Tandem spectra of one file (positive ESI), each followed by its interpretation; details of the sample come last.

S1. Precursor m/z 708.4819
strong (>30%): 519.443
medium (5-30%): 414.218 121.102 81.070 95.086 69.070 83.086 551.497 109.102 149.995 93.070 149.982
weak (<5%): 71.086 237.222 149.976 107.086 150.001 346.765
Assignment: Level 3: PG 30:2 | C36H67O10P | [M+NH4]+. It comes off at 63 s. CE 35.
Annotated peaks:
69.070 = C5H9+
71.086 = C5H11+
81.070 = C6H9+
83.086 = C6H11+
93.070 = C7H9+
95.086 = C7H11+
107.086 = C8H11+
109.102 = C8H13+
121.102 = C9H13+
149.995 = C3H5NO4P+
237.222 = C16H29O+
519.443 = C33H59O4+

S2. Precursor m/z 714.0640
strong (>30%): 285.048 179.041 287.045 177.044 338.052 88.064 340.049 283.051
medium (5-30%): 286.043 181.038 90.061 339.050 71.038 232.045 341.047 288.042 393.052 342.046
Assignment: Unknown. It comes off at 107 s. CE 35.

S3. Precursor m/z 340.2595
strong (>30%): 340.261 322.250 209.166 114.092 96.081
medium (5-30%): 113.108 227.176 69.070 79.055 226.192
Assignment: The ion is C18H34N3O3+. Class: Lactams. It comes off at 83 s. CE 35.
Annotated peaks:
69.070 = C5H9+
79.055 = C6H7+
96.081 = C6H10N+
113.108 = C6H13N2+
114.092 = C6H12NO+
209.166 = C12H21N2O+
226.192 = C12H24N3O+
227.176 = C12H23N2O2+
322.250 = C18H32N3O2+ loss of H2O
340.261 = precursor

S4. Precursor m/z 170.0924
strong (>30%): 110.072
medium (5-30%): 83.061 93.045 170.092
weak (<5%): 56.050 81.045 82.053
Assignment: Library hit: Histidine methyl ester; C7H11N3O2; [M+H]+; n1c[nH]c(CC(N)C(=O)OC)c1. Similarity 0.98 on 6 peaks. It comes off at 154 s. CE 35.
Annotated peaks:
56.050 = C3H6N+
81.045 = C4H5N2+ (*Cc1cnc[nH]1)
83.061 = C4H7N2+ (*Cc1cnc[nH]1)
93.045 = C5H5N2+ loss of C2H7NO2
110.072 = C5H8N3+ histidine immonium
170.092 = precursor

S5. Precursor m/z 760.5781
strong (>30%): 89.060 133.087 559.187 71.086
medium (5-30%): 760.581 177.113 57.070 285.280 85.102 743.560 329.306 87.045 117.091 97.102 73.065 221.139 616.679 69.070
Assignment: Ion C38H82NO13+, likely [M+NH4]+ of C38H78O13; structure open. Class: Organooxygen compounds. It comes off at 72 s. CE 35.
Ranked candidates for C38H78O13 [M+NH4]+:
CCCCCCCCCCCCCCOCCOCCOCCOCCOCCOCCOCCOCCOCCOCCOCCOCCO: 52%
none of these: 48%
Annotated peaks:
57.070 = C4H9+
69.070 = C5H9+
71.086 = C5H11+
73.065 = C4H9O+
85.102 = C6H13+
87.045 = C4H7O2+
89.060 = C4H9O2+
97.102 = C7H13+
117.091 = C6H13O2+
133.087 = C6H13O3+
177.113 = C8H17O4+
221.139 = C10H21O5+
285.280 = C18H37O2+
329.306 = C20H41O3+
760.581 = precursor

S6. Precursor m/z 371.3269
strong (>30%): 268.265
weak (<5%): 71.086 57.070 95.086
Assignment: The ion is C21H43N2O3+. It comes off at 82 s. CE 35.
Annotated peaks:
57.070 = C4H9+
71.086 = C5H11+
268.265 = C17H34NO+

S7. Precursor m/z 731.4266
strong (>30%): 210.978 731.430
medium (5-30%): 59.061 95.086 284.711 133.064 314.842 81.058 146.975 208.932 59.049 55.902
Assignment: Tentative composition C36H69KO10P+. It comes off at 63 s. CE 35.
Annotated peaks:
59.049 = C3H7O+
95.086 = C7H11+
210.978 = C3H9KO6P+
731.430 = precursor

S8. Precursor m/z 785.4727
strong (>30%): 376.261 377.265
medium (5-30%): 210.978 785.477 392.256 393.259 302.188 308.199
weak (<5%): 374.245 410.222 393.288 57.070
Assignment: Tentative composition C40H75KO10P+. It comes off at 63 s. CE 35.
Annotated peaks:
210.978 = C3H9KO6P+
376.261 = C23H36O4+•
392.256 = C23H36O5+•
393.288 = C20H41O7+
785.477 = precursor

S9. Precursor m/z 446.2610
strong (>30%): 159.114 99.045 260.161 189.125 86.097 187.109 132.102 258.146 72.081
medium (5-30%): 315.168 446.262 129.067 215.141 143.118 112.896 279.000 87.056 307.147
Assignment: Ion C19H36N5O7+, likely [M+H]+ of C19H35N5O7; structure open. It comes off at 180 s. CE 35.
Annotated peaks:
72.081 = C4H10N+
86.097 = C5H12N+
87.056 = C3H7N2O+
99.045 = C5H7O2+
129.067 = C5H9N2O2+
132.102 = C6H14NO2+
143.118 = C7H15N2O+
159.114 = C7H15N2O2+
187.109 = C8H15N2O3+
189.125 = C8H17N2O3+
215.141 = C10H19N2O3+
258.146 = C11H20N3O4+
260.161 = C11H22N3O4+
315.168 = C13H23N4O5+
446.262 = precursor

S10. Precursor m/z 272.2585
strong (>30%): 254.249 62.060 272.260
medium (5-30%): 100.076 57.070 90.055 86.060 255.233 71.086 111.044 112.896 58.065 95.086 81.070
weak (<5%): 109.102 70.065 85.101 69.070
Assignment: N-acylethanolamine; NAE 14:0; C16H33NO2; [M+H]+. The spectrum gives chain length, not branching or attachment site. It comes off at 70 s. CE 35.
Annotated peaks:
57.070 = C4H9+
58.065 = C3H8N+
62.060 = C2H8NO+
69.070 = C5H9+
70.065 = C4H8N+
71.086 = C5H11+
81.070 = C6H9+
85.101 = C6H13+
86.060 = C4H8NO+
90.055 = C3H8NO2+
95.086 = C7H11+
100.076 = C5H10NO+
109.102 = C8H13+
254.249 = C16H32NO+ loss of H2O
255.233 = C16H31O2+ loss of NH3
272.260 = precursor

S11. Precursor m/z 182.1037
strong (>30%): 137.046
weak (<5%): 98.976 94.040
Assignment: The ion is C7H12N5O+. It comes off at 160 s. CE 35.
Annotated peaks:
137.046 = C5H5N4O+ loss of C2H7N

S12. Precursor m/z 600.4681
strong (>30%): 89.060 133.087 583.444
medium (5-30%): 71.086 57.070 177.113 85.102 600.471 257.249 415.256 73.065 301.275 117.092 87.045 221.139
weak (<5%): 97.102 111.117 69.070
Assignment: [M+NH4]+ of Polidocanol (C30H62O10); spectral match. CCCCCCCCCCCCOCCOCCOCCOCCOCCOCCOCCOCCOCCO Branching and double-bond position are not determined by this spectrum. Class: Organooxygen compounds. It comes off at 69 s. CE 35.
Annotated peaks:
57.070 = C4H9+
69.070 = C5H9+
71.086 = C5H11+
73.065 = C4H9O+
85.102 = C6H13+
87.045 = C4H7O2+
89.060 = C4H9O2+
97.102 = C7H13+
111.117 = C8H15+
117.092 = C6H13O2+
133.087 = C6H13O3+
177.113 = C8H17O4+
221.139 = C10H21O5+
257.249 = C16H33O2+
301.275 = C18H37O3+
415.256 = C18H39O10+
583.444 = C30H63O10+ loss of NH3
600.471 = precursor

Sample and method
Organism or sample type: Vibrio cholerae
Acquired on: Thermo Fusion Orbitrap
Sample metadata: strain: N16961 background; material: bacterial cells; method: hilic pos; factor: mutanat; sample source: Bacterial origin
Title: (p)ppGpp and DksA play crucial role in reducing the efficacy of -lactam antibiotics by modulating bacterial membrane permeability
